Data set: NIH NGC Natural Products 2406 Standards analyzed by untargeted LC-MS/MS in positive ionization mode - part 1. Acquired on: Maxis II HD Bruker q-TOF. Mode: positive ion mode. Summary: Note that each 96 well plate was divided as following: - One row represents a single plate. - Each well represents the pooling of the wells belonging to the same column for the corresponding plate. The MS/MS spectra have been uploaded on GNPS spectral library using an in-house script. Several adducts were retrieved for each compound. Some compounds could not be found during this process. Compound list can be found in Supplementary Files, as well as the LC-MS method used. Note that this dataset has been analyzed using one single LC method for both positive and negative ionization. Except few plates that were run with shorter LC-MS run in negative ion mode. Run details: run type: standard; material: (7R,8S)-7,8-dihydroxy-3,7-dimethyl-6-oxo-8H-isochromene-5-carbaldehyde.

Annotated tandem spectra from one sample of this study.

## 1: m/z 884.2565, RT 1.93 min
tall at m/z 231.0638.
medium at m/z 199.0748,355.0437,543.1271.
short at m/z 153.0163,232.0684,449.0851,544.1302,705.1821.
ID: Likely formula C42H42O20 ([M+NH4]+, ion C42H46NO20+). Class: Coumarins and derivatives. Confidence 0.95.
Possible structures for C42H42O20 [M+NH4]+ (probability): O=C1Oc2cc(O)cc(OC3OC(CO)C(O)C(O)C3O)c2C(c2ccc(O)cc2)C1C1C(=O)Oc2cc(O)cc(OC3OC(CO)C(O)C(O)C3O)c2C1c1ccc(O)cc1, p=0.29 | O=C1Oc2cc(OC3OC(CO)C(O)C(O)C3O)cc(O)c2C(c2ccc(O)cc2)C1C1C(=O)Oc2cc(O)cc(OC3OC(CO)C(O)C(O)C3O)c2C1c1ccc(O)cc1 (in silico), p=0.04 | something else, p=0.67
Fragment ions: m/z 199.0748 C13H11O2+ | m/z 231.0638 C13H11O4+ | m/z 355.0437 C18H11O8+ | m/z 543.1271 C30H23O10+

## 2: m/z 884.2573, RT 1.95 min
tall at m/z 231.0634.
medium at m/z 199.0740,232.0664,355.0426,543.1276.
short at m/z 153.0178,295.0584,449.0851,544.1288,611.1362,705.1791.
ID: Likely formula C42H42O20 ([M+NH4]+, ion C42H46NO20+). Class: Coumarins and derivatives. Confidence 0.95.
Possible structures for C42H42O20 [M+NH4]+ (probability): O=C1Oc2cc(O)cc(OC3OC(CO)C(O)C(O)C3O)c2C(c2ccc(O)cc2)C1C1C(=O)Oc2cc(O)cc(OC3OC(CO)C(O)C(O)C3O)c2C1c1ccc(O)cc1, p=0.29 | O=C1Oc2cc(OC3OC(CO)C(O)C(O)C3O)cc(O)c2C(c2ccc(O)cc2)C1C1C(=O)Oc2cc(O)cc(OC3OC(CO)C(O)C(O)C3O)c2C1c1ccc(O)cc1 (in silico), p=0.04 | something else, p=0.67
Fragment ions: m/z 153.0178 C7H5O4+ | m/z 199.0740 C13H11O2+ | m/z 231.0634 C13H11O4+ | m/z 295.0584 C17H11O5+ | m/z 543.1276 C30H23O10+ | m/z 611.1362 C30H27O14+

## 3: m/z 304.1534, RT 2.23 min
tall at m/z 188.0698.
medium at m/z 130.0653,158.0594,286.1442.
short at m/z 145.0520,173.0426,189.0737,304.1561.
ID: Likely formula C17H21NO4 ([M+H]+, ion C17H22NO4+). Confidence 0.91.
Fragment ions: m/z 130.0653 C9H8N+ | m/z 158.0594 C10H8NO+ | m/z 188.0698 C11H10NO2+ | m/z 286.1442 C17H20NO3+ (H2O lost) | m/z 304.1561 precursor

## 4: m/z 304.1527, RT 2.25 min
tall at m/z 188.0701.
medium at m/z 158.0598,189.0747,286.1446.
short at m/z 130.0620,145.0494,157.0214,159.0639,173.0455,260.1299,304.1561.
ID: Likely formula C17H21NO4 ([M+H]+, ion C17H22NO4+). Confidence 0.91.
Fragment ions: m/z 145.0494 C6H9O4+ | m/z 158.0598 C10H8NO+ | m/z 188.0701 C11H10NO2+ | m/z 260.1299 C15H18NO3+ (C2H4O lost) | m/z 286.1446 C17H20NO3+ (H2O lost) | m/z 304.1561 precursor

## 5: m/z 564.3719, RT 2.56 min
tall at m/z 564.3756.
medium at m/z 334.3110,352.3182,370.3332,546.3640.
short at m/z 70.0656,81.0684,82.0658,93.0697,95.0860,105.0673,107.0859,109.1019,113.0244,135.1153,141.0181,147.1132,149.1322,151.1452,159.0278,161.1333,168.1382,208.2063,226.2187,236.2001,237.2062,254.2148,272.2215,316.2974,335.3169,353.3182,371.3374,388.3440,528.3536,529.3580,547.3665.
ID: Likely formula C28H53NO10 ([M+H]+, ion C28H54NO10+). Class: Carboxylic acids and derivatives. Confidence 0.95.
Possible structures for C28H53NO10 [M+H]+ (probability): CCCCC(C)C(O)C(CC(C)CC(O)CCCCC(O)CC(O)C(C)N)OC(=O)CC(CC(=O)O)C(=O)O, p=0.14 | CCCCC(C)C(OC(=O)CC(CC(=O)O)C(=O)O)C(O)CC(C)CC(O)CCCCC(O)CC(O)C(C)N, p=0.12 | CCCCC(C)C(O)C(CC(C)CC(O)CCCCCC(O)C(O)C(C)N)OC(=O)CC(CC(=O)O)C(=O)O, p=0.06 | something else, p=0.68
Fragment ions: m/z 70.0656 C4H8N+ | m/z 81.0684 C6H9+ | m/z 82.0658 C5H8N+ | m/z 93.0697 C7H9+ | m/z 95.0860 C7H11+ | m/z 107.0859 C8H11+ | m/z 109.1019 C8H13+ | m/z 113.0244 C5H5O3+ | m/z 135.1153 C10H15+ | m/z 141.0181 C6H5O4+ | m/z 149.1322 C11H17+ | m/z 159.0278 C6H7O5+ | m/z 161.1333 C12H17+ | m/z 168.1382 C10H18NO+ | m/z 208.2063 C14H26N+ | m/z 226.2187 C14H28NO+ | m/z 236.2001 C15H26NO+ | m/z 272.2215 C15H30NO3+ | m/z 334.3110 C22H40NO+ | m/z 352.3182 C22H42NO2+ | m/z 353.3182 C26H41+ | m/z 370.3332 C22H44NO3+ | m/z 388.3440 C22H46NO4+ | m/z 528.3536 C28H50NO8+ (2 H2O lost) | m/z 546.3640 C28H52NO9+ (H2O lost) | m/z 564.3756 precursor

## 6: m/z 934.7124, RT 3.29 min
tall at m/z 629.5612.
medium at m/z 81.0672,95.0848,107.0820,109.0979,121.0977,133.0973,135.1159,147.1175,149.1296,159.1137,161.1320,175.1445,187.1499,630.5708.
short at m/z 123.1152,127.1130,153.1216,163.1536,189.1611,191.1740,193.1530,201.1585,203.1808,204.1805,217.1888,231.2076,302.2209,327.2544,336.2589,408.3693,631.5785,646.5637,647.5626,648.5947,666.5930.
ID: The ion is C51H100NO13+. Class: Prenol lipids. Confidence 0.94.
Fragment ions: m/z 95.0848 C7H11+ | m/z 123.1152 C9H15+ | m/z 127.1130 C8H15O+ | m/z 135.1159 C10H15+ | m/z 147.1175 C11H15+ | m/z 161.1320 C12H17+ | m/z 187.1499 C14H19+ | m/z 203.1808 C15H23+ | m/z 327.2544 C19H35O4+ | m/z 630.5708 C37H76NO6+ | m/z 646.5637 C37H76NO7+ | m/z 648.5947 C41H78NO4+

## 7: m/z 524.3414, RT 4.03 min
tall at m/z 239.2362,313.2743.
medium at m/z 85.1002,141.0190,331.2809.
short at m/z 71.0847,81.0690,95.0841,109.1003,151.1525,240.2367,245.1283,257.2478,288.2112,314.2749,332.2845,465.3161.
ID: Likely formula C25H46O10 ([M+NH4]+, ion C25H50NO10+). Class: Fatty Acyls. Confidence 0.92.
Possible structures for C25H46O10 [M+NH4]+ (probability): CCCCCCCCCCCCCCCC(=O)OCC(O)COC1OC(C(=O)O)C(O)C(O)C1O (in silico), p=0.15 | CCCCCCCCCCCCCCCC(=O)OCC(CO)OC1OC(C(=O)O)C(O)C(O)C1O (in silico), p=0.05 | something else, p=0.80
Fragment ions: m/z 71.0847 C5H11+ | m/z 81.0690 C6H9+ | m/z 85.1002 C6H13+ | m/z 95.0841 C7H11+ | m/z 109.1003 C8H13+ | m/z 141.0190 C6H5O4+ | m/z 239.2362 C16H31O+ | m/z 257.2478 C16H33O2+ | m/z 313.2743 C19H37O3+ | m/z 331.2809 C19H39O4+

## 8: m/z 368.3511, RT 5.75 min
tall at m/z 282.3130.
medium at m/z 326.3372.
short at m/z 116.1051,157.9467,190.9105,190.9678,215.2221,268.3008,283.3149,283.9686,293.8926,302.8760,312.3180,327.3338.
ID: The ion is C23H46NO2+. Confidence 0.99.
Fragment ions: m/z 268.3008 C18H38N+ | m/z 282.3130 C19H40N+ (C4H6O2 lost)
